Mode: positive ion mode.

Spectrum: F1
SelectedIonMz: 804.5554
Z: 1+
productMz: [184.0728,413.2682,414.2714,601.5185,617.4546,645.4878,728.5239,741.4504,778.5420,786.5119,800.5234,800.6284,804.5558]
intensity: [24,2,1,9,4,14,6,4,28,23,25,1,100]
[M+H]+ of PC 38:7, C46H78NO8P (rule-based lipid annotation). Elutes at 5.4 min.
Peaks:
  184.0728 = C5H15NO4P+
  601.5185 = C39H69O4+
  617.4546 = C34H66O7P+
  728.5239 = C40H75NO8P+ loss of C6H4
  778.5420 = C44H77NO8P+ loss of C2H2
  804.5558 = precursor

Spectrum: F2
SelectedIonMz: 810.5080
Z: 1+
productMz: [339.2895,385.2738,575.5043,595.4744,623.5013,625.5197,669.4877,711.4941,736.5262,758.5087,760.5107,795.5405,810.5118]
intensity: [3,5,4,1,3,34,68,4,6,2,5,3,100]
Lipid: PE 42:11 (C47H72NO8P, [M+H]+). Elutes at 5.3 min.
Peaks:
  385.2738 = C25H37O3+
  575.5043 = C37H67O4+
  623.5013 = C41H67O4+
  625.5197 = C41H69O4+
  669.4877 = C45H65O4+
  810.5118 = precursor

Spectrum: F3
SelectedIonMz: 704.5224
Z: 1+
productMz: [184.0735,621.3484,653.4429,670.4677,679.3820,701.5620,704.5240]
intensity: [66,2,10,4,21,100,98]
PC 30:1, C38H74NO8P, [M+H]+; phosphatidylcholine by its class-specific fragments. Elutes at 5.3 min.
Peaks:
  184.0735 = C5H15NO4P+
  704.5240 = precursor

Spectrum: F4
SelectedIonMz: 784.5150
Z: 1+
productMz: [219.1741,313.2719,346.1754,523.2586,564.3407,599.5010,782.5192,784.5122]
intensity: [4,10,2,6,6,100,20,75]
Level 3: PS 36:4 | C42H74NO10P | [M+H]+. Elutes at 5.3 min.
Peaks:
  599.5010 = C39H67O4+
  784.5122 = precursor

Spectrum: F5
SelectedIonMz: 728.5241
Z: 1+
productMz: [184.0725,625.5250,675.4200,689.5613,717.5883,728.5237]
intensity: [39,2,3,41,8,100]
PC 32:3, C40H74NO8P, [M+H]+; phosphatidylcholine by its class-specific fragments. Elutes at 5.4 min.
Peaks:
  184.0725 = C5H15NO4P+
  728.5237 = precursor

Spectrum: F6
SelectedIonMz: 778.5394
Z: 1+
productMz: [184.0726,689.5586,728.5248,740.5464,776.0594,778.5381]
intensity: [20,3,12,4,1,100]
PC 36:6, C44H76NO8P, [M+H]+; phosphatidylcholine by its class-specific fragments. May be an in-source fragment of F1. Elutes at 5.4 min.
Peaks:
  184.0726 = C5H15NO4P+
  728.5248 = C40H75NO8P+ loss of C4H2
  778.5381 = precursor

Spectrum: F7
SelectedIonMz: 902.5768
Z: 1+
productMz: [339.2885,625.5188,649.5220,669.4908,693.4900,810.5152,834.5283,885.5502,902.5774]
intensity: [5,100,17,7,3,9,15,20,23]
Fragments are those of a phosphatidylinositol. Mass fits PI 38:5, C47H81O13P, as [M+NH4]+. Sum composition; the individual chains are not resolved. Elutes at 5.3 min.
Peaks:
  339.2885 = C21H39O3+
  649.5220 = C36H73O9+
  669.4908 = C38H69O9+
  810.5152 = C40H77NO13P+ loss of C7H8
  834.5283 = C46H77NO10P+ loss of CH8O3
  885.5502 = C47H82O13P+ loss of NH3
  902.5774 = precursor

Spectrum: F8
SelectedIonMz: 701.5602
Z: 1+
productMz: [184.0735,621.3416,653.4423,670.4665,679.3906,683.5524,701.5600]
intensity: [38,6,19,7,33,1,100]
Level 3: SM 34:2;O2 | C39H77N2O6P | [M+H]+. Sum composition; the individual chains are not resolved. Elutes at 5.3 min.
Peaks:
  184.0735 = C5H15NO4P+
  701.5600 = precursor

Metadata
Organism: Mus musculus
Sample: material: retinal tissue; genotype: wild type; time: 1 year old
Dataset: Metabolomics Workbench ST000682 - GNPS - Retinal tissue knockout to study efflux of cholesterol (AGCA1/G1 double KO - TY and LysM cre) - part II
